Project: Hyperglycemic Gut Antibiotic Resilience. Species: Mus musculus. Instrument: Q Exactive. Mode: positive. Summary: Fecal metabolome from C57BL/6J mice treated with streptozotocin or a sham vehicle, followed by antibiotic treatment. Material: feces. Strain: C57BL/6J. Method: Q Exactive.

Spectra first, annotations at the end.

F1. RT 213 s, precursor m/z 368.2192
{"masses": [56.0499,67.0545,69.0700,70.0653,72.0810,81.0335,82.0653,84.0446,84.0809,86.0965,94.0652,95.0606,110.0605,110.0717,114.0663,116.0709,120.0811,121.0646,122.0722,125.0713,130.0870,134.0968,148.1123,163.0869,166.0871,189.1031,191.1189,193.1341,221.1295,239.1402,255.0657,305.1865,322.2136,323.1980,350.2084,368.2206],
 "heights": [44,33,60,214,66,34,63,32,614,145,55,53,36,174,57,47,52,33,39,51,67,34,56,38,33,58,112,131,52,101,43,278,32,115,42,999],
 "assignment": ["C3H6N+","C5H7+","C5H9+","C4H8N+","C4H10N+","C5H5O+","C5H8N+","C4H6NO+","C5H10N+","C5H12N+","C6H8N+","C5H7N2+","C6H8NO+","C5H8N3+","C4H8N3O+","C5H10NO2+","C8H10N+","C8H9O+","C6H8N3+","C6H9N2O+","C6H12NO2+","C9H12N+","C10H14N+","C9H11N2O+","C9H12NO2+","C11H13N2O+ loss of C7H17NO4","C11H15N2O+ loss of C7H15NO4","C11H17N2O+ loss of C7H13NO4","C12H17N2O2+ loss of C6H13NO3","C12H19N2O3+ loss of C6H11NO2","","C17H25N2O3+ loss of CH5NO2","C17H28N3O3+ loss of CH2O2","C17H27N2O4+ loss of CH3NO","C18H28N3O4+ loss of H2O","C18H30N3O5+ (precursor)"]}
F2. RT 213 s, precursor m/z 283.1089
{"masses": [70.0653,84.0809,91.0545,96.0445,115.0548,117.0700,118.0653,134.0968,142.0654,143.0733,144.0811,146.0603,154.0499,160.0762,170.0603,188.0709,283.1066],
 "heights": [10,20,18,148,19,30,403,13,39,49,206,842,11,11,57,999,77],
 "assignment": ["","","","C5H6NO+ loss of C11H9NO2","","","C8H8N+ loss of C8H7NO3","","","","C10H10N+ loss of C6H5NO3","C9H8NO+ loss of C7H7NO2","","","C11H8NO+ loss of C5H7NO2","C11H10NO2+ loss of C5H5NO","C16H15N2O3+ (precursor)"]}
F3. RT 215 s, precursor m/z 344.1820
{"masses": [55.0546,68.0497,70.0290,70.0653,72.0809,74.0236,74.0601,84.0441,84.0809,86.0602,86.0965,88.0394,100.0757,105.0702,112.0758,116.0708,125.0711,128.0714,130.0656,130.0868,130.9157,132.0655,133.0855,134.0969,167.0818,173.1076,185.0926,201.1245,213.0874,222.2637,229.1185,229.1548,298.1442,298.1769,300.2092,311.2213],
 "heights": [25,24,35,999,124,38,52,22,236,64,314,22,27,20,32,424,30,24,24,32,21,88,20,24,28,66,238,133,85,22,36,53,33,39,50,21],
 "assignment": ["","","","C4H8N+","C4H10N+","","C3H8NO+","","C5H10N+","C4H8NO+","C5H12N+","","","","","C5H10NO2+","","","","","","C5H10NO3+","","","","C11H13N2+ loss of C4H13NO6","C8H13N2O3+ loss of C7H13NO3","C9H17N2O3+ loss of C6H9NO3","C9H13N2O4+ loss of C6H13NO2","","","C11H21N2O3+ loss of C4H5NO3","","","",""]}
F4. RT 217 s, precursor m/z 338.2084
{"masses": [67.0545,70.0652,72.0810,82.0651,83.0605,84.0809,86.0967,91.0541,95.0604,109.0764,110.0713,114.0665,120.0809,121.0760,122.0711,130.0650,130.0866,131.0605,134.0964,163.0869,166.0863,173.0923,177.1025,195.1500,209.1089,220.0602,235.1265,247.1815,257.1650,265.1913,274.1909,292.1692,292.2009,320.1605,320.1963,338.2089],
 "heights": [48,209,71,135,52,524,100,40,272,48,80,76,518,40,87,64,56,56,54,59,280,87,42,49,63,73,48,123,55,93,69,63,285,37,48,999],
 "assignment": ["C5H7+","C4H8N+","C4H10N+","C5H8N+","C4H7N2+","C5H10N+","C5H12N+","C7H7+","C5H7N2+","C6H9N2+","C5H8N3+","C4H8N3O+","C8H10N+","C7H9N2+","C6H8N3+","C9H8N+","C6H12NO2+","C8H7N2+","C9H12N+","C9H11N2O+ loss of C8H17NO3","C9H12NO2+ loss of C8H16N2O2","C7H13N2O3+ loss of C10H15NO","C10H13N2O+ loss of C7H15NO3","C11H19N2O+ loss of C6H9NO3","","","","C15H23N2O+ loss of C2H5NO3","C16H21N2O+ loss of CH7NO3","C15H25N2O2+ loss of C2H3NO2","C16H24N3O+ loss of CH2O2 + H2O","","C16H26N3O2+ loss of CH2O2","","C17H26N3O3+ loss of H2O","C17H28N3O4+ (precursor)"]}
F5. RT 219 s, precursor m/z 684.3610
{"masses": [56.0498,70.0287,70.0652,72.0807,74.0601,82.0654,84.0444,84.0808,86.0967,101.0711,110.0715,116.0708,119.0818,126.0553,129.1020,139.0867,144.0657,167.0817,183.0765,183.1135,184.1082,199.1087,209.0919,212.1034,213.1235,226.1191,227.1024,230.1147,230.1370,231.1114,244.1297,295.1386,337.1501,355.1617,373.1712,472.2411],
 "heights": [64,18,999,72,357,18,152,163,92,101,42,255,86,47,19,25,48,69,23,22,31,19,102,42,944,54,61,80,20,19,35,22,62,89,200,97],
 "assignment": ["C3H6N+","","C4H8N+","C4H10N+","C3H8NO+","","C4H6NO+","C5H10N+","C5H12N+","C4H9N2O+","C5H8N3+","C5H10NO2+","C4H11N2O2+","C6H8NO2+","","","C6H10NO3+","C8H11N2O2+","","","","","C10H13N2O3+","C9H14N3O3+","C10H17N2O3+","C10H16N3O3+","C10H15N2O4+","","","","","","","","","C20H34N5O8+"]}
F6. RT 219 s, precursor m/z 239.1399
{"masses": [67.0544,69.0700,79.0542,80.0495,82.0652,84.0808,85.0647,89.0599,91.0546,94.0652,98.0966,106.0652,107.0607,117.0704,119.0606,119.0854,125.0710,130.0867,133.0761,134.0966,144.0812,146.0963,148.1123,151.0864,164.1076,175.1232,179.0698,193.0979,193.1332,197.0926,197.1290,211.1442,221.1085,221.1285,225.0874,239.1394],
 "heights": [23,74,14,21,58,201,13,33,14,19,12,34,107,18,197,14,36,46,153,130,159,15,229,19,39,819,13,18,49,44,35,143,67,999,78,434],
 "assignment": ["","C5H9+ loss of C7H10N2O3","","","C5H8N+ loss of C7H11NO3","C5H10N+ loss of C7H9NO3","","","","","","","C6H7N2+ loss of C6H12O3","","C7H7N2+ loss of C5H12O3","","","C6H12NO2+ loss of C6H7NO","C8H9N2+ loss of C4H10O3","C9H12N+ loss of C3H7NO3","C10H10N+ loss of C2H9NO3","","C10H14N+ loss of C2H5NO3","","","C11H15N2+ loss of CH2O2 + H2O","","","C11H17N2O+ loss of CH2O2","C9H13N2O3+ loss of C3H6","","C11H19N2O2+ loss of CO","","C12H17N2O2+ loss of H2O","","C12H19N2O3+ (precursor)"]}
F7. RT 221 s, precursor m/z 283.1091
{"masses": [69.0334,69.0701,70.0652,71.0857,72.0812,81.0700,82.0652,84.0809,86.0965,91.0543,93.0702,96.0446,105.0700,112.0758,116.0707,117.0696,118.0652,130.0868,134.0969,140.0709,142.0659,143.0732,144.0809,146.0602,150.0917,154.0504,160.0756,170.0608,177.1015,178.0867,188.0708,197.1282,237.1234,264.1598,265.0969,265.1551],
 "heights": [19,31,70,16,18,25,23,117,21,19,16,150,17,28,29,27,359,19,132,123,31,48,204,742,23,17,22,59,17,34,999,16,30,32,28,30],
 "assignment": ["","","C4H8N+","","","","","","","","","C5H6NO+ loss of C11H9NO2","","","","","C8H8N+ loss of C8H7NO3","","","C7H10NO2+ loss of C9H5NO","","","C10H10N+ loss of C6H5NO3","C9H8NO+ loss of C7H7NO2","","","","C11H8NO+ loss of C5H7NO2","","","C11H10NO2+ loss of C5H5NO","","","","",""]}
F8. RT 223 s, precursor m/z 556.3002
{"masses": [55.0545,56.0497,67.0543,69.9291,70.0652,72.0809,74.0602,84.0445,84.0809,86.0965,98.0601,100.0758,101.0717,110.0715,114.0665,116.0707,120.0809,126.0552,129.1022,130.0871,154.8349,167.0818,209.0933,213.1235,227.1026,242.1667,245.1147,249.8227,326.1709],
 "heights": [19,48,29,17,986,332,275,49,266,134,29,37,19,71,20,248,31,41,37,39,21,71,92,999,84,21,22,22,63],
 "assignment": ["","C3H6N+","","","C4H8N+","C4H10N+","C3H8NO+","C4H6NO+","C5H10N+","C5H12N+","","","","C5H8N3+","","C5H10NO2+","","C6H8NO2+","","","","C8H11N2O2+","C10H13N2O3+","C10H17N2O3+","C10H15N2O4+","","","","C15H24N3O5+"]}
F9. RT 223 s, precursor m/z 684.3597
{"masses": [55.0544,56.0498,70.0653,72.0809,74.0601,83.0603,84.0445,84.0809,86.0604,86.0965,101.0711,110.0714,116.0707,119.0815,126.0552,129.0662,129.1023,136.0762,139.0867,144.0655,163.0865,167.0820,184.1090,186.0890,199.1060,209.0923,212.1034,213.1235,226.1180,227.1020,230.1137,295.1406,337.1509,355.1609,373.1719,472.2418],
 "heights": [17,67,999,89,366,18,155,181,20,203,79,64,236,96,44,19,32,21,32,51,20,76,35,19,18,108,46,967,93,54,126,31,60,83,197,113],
 "assignment": ["","C3H6N+","C4H8N+","C4H10N+","C3H8NO+","","C4H6NO+","C5H10N+","","C5H12N+","C4H9N2O+","C5H8N3+","C5H10NO2+","C4H11N2O2+","C6H8NO2+","","","","","C6H10NO3+","","C8H11N2O2+","","","","C10H13N2O3+","C9H14N3O3+","C10H17N2O3+","C10H16N3O3+","C10H15N2O4+","C9H16N3O4+","","","","","C20H34N5O8+"]}
F10. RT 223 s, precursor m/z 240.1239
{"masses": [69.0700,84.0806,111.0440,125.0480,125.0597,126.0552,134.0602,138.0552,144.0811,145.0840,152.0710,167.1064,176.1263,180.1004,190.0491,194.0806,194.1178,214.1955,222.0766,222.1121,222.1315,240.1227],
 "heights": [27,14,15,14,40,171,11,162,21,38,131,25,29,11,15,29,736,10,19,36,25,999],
 "assignment": ["","","","","C7H9O2+ loss of C5H9NO2","C6H8NO2+ loss of C6H10O2","","C7H8NO2+ loss of C5H10O2","","","C8H10NO2+ loss of C4H8O2","","","","","","C11H16NO2+ loss of CH2O2","","","C12H16NO3+ loss of H2O","","C12H18NO4+ (precursor)"]}
F11. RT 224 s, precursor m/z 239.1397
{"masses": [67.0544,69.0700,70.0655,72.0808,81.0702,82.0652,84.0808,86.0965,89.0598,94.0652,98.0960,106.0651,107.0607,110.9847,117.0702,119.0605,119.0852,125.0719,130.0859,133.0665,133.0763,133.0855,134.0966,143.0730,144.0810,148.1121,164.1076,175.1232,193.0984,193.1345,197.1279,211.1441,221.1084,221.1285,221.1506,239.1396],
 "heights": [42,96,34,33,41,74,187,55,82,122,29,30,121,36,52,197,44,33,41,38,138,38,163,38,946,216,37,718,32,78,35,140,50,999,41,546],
 "assignment": ["C5H7+ loss of C7H12N2O3","C5H9+ loss of C7H10N2O3","","","C6H9+ loss of C6H10N2O3","C5H8N+ loss of C7H11NO3","C5H10N+ loss of C7H9NO3","C5H12N+ loss of C7H7NO3","","C6H8N+ loss of C6H11NO3","","","C6H7N2+ loss of C6H12O3","","C9H9+ loss of C3H10N2O3","C7H7N2+ loss of C5H12O3","C9H11+ loss of C3H8N2O3","","C6H12NO2+ loss of C6H7NO","","C8H9N2+ loss of C4H10O3","","C9H12N+ loss of C3H7NO3","","C10H10N+ loss of C2H9NO3","C10H14N+ loss of C2H5NO3","","C11H15N2+ loss of CH2O2 + H2O","","C11H17N2O+ loss of CH2O2","","C11H19N2O2+ loss of CO","","C12H17N2O2+ loss of H2O","","C12H19N2O3+ (precursor)"]}
F12. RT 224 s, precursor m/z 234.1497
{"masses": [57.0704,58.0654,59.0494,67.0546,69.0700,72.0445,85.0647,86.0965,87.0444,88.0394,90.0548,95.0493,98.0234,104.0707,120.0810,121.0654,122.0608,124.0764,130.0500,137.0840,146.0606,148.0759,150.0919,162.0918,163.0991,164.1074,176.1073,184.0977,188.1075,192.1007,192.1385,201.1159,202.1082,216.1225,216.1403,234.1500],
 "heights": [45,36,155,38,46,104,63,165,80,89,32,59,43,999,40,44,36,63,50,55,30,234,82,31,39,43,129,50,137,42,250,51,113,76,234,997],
 "assignment": ["C4H9+ loss of C10H11NO2","","C3H7O+ loss of C11H13NO","","C5H9+ loss of C9H11NO2","C3H6NO+ loss of C11H14O","C5H9O+ loss of C9H11NO","C5H12N+ loss of C9H8O2","C4H7O2+ loss of C10H13N","C3H6NO2+ loss of C11H14","","C6H7O+ loss of C8H13NO","C4H4NO2+ loss of C10H16","C4H10NO2+ loss of C10H10","","C8H9O+ loss of C6H11NO","","C7H10NO+ loss of C7H10O","","","","C9H10NO+ loss of C5H10O","C9H12NO+ loss of C5H8O","","","C10H14NO+ loss of C4H6O","C11H14NO+ loss of C3H6O","","C12H14NO+ loss of C2H6O","","C12H18NO+ loss of C2H2O","","","","","C14H20NO2+ (precursor)"]}
F13. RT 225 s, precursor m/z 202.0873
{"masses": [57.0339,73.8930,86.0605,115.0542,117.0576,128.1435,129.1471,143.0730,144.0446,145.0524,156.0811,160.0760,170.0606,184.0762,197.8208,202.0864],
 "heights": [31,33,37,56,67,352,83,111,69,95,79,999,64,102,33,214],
 "assignment": ["","","","C9H7+ loss of C3H5NO2","","","","C10H9N+•","C9H6NO+ loss of C3H6O","","C11H10N+ loss of CH2O2","C10H10NO+ loss of C2H2O","C11H8NO+ loss of CH4O","C12H10NO+ loss of H2O","","C12H12NO2+ (precursor)"]}
F14. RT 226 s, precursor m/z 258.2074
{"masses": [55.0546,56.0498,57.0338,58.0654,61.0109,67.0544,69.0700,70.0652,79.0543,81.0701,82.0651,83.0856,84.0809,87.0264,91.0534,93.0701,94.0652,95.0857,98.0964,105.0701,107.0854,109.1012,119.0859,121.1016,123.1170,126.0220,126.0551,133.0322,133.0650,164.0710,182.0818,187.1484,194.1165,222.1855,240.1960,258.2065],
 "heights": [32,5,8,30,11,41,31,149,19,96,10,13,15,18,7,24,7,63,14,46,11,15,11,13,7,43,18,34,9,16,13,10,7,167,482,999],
 "assignment": ["C4H7+","","","C3H8N+","","C5H7+ loss of C9H21NO3","C5H9+ loss of C9H19NO3","C4H8N+ loss of C10H20O3","","C6H9+ loss of C8H19NO3","","","","","","C7H9+ loss of C7H19NO3","","C7H11+ loss of C7H17NO3","","C8H9+ loss of C6H19NO3","","","","","","","","","","","","","","C14H24NO+ loss of 2 H2O","C14H26NO2+ loss of H2O","C14H28NO3+ (precursor)"]}
F15. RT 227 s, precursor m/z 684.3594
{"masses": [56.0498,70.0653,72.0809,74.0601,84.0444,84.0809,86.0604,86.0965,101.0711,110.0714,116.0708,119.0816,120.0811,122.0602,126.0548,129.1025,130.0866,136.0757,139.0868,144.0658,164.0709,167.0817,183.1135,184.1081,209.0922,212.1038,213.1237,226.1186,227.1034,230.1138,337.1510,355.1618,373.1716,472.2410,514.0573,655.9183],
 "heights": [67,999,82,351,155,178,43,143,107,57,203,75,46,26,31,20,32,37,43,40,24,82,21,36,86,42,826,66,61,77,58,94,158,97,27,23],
 "assignment": ["C3H6N+","C4H8N+","C4H10N+","C3H8NO+","C4H6NO+","C5H10N+","C4H8NO+","C5H12N+","C4H9N2O+","C5H8N3+","C5H10NO2+","C4H11N2O2+","C8H10N+","","","","","","C7H11N2O+","","","C8H11N2O2+","","","C10H13N2O3+","C9H14N3O3+","C10H17N2O3+","C10H16N3O3+","","C9H16N3O4+","","","","C20H34N5O8+","",""]}
F16. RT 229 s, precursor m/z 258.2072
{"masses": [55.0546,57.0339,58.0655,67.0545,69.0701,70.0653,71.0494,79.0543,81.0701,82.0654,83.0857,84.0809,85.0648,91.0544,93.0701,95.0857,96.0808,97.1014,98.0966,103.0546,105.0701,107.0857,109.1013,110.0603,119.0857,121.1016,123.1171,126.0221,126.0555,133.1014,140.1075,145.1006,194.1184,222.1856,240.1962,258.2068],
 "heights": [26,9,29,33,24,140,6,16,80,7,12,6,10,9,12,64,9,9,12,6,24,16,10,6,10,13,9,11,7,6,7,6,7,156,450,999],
 "assignment": ["C4H7+","","C3H8N+","C5H7+ loss of C9H21NO3","C5H9+ loss of C9H19NO3","C4H8N+ loss of C10H20O3","","","C6H9+ loss of C8H19NO3","","","","","","","C7H11+ loss of C7H17NO3","","","","","C8H9+ loss of C6H19NO3","","","","","","","","","","","","","C14H24NO+ loss of 2 H2O","C14H26NO2+ loss of H2O","C14H28NO3+ (precursor)"]}
F17. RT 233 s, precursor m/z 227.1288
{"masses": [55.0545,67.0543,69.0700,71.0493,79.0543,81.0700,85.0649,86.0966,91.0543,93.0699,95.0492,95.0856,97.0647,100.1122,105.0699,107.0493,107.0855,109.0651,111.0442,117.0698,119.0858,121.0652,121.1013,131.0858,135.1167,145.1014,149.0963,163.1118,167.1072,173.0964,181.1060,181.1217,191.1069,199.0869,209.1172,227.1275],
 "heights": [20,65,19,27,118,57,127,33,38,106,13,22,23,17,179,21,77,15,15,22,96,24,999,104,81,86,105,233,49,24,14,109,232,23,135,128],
 "assignment": ["","C5H7+ loss of C7H12O4","","","C6H7+ loss of C6H12O4","C6H9+ loss of C6H10O4","C5H9O+ loss of C7H10O3","","","C7H9+ loss of C5H10O4","","","","","C8H9+ loss of C4H10O4","","C8H11+ loss of C4H8O4","","","","C9H11+ loss of C3H8O4","","C9H13+ loss of C3H6O4","C10H11+ loss of C2H8O4","C10H15+ loss of C2H4O4","C11H13+ loss of CH6O4","C10H13O+ loss of C2H6O3","C11H15O+ loss of CH2O2 + H2O","C10H15O2+ loss of C2H4O2","","","C11H17O2+ loss of CH2O2","C12H15O2+ loss of 2 H2O","","C12H17O3+ loss of H2O","C12H19O4+ (precursor)"]}
F18. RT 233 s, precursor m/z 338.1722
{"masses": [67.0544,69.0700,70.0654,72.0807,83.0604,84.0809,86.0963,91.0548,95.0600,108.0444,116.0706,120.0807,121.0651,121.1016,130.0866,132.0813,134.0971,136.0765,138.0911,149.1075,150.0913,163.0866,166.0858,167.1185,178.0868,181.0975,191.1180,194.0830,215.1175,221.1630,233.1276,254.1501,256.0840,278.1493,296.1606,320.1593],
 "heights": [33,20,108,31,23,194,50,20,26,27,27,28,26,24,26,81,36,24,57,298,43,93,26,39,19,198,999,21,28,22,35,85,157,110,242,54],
 "assignment": ["","","C4H8N+","","","C5H10N+","C5H12N+","","","","","","","","","C9H10N+","","","C8H12NO+","C9H13N2+ loss of C7H11NO5","C9H12NO+ loss of C7H12N2O4","C9H11N2O+ loss of C7H13NO4","","","","C9H13N2O2+ loss of C7H11NO3","C11H15N2O+ loss of C5H9NO4","","","","","C12H20N3O3+ loss of C4H4O2","C14H12N2O3+•","C14H20N3O3+ loss of C2H4O2","C14H22N3O4+ loss of C2H2O","C16H22N3O4+ loss of H2O"]}

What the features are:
F1 (368.2192): C18H30N3O5+; most likely C18H29N3O5 as [M+H]+. No structure assigned.
F2 (283.1089): Ion formula C16H15N2O3+; adduct and structure open.
Structure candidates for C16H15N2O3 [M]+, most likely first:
- O=C(O)C(Cc1c[nH]c2ccccc12)[n+]1cccc(O)c1 (in silico) (23%)
- none of these (77%)
F3 (344.1820): Ion formula C15H26N3O6+; adduct and structure open.
F4 (338.2084): C17H28N3O4+ fits the precursor and fragments; [M+H]+ of C17H27N3O4. Structure not assigned.
F5 (684.3610): C30H50N7O11+; most likely C30H49N7O11 as [M+H]+. No structure assigned. (p = 0.92).
Structure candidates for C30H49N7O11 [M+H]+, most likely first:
- CC(=O)NC(C(=O)NC(C(=O)NC(CCC(N)=O)C(=O)NC(C(=O)N1CCCC1C(=O)N1CCCC1C(=O)O)C(C)C)C(C)O)C(C)O (in silico) (20%)
- none of these (80%)
F6 (239.1399): C12H19N2O3+; most likely C12H18N2O3 as [M+H]+. No structure assigned. (p = 0.76)
F7 (283.1091): Ion formula C16H15N2O3+; adduct and structure open.
Structure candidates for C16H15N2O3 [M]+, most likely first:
- O=C(O)C(Cc1c[nH]c2ccccc12)[n+]1cccc(O)c1 (in silico) (23%)
- none of these (77%)
F8 (556.3002): C25H42N5O9+; most likely C25H41N5O9 as [M+H]+. No structure assigned. Likely class: Polypeptides.
Structure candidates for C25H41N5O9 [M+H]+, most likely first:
- CC(=O)NC(C(=O)NC(C(=O)NC(C(=O)N1CCCC1C(=O)N1CCCC1C(=O)O)C(C)C)C(C)O)C(C)O (in silico) (20%)
- none of these (80%)
F9 (684.3597): C30H50N7O11+; most likely C30H49N7O11 as [M+H]+. No structure assigned.
Structure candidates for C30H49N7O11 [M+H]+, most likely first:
- CC(=O)NC(C(=O)NC(C(=O)NC(CCC(N)=O)C(=O)NC(C(=O)N1CCCC1C(=O)N1CCCC1C(=O)O)C(C)C)C(C)O)C(C)O (in silico) (20%)
- none of these (80%)
F10 (240.1239): C12H18NO4+; most likely C12H17NO4 as [M+H]+. No structure assigned.
Structure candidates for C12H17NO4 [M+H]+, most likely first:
- Cc1c(O)c(=O)ccn1C(CC(C)C)C(=O)O (14%)
- Cc1cc(O)cc(=O)n1C(CC(C)C)C(=O)O (10%)
- CCC(C)C(C(=O)O)n1ccc(=O)c(O)c1C (4%)
- none of these (72%)
F11 (239.1397): C12H19N2O3+; most likely C12H18N2O3 as [M+H]+. No structure assigned.
F12 (234.1497): Ion formula C14H20NO2+; adduct and structure open.
F13 (202.0873): Ion formula C12H12NO2+; adduct and structure open. (p = 1.00)
F14 (258.2074): C14H28NO3+; most likely C14H27NO3 as [M+H]+. No structure assigned.
Structure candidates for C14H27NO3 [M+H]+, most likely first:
- CC1NC(CCCCCCCC(=O)O)CCC1O (46%)
- none of these (54%)
F15 (684.3594): C30H50N7O11+; most likely C30H49N7O11 as [M+H]+. No structure assigned.
Structure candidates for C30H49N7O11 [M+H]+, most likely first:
- CC(=O)NC(C(=O)NC(C(=O)NC(CCC(N)=O)C(=O)NC(C(=O)N1CCCC1C(=O)N1CCCC1C(=O)O)C(C)C)C(C)O)C(C)O (in silico) (20%)
- none of these (80%)
F16 (258.2072): C14H28NO3+; most likely C14H27NO3 as [M+H]+. No structure assigned.
Structure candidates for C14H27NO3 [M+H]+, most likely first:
- CC1NC(CCCCCCCC(=O)O)CCC1O (46%)
- none of these (54%)
F17 (227.1288): Ion formula C12H19O4+; adduct and structure open. (p = 1.00)
F18 (338.1722): Ion formula C16H24N3O5+; adduct and structure open. Likely class: Carboxylic acids and derivatives. (p = 0.94)
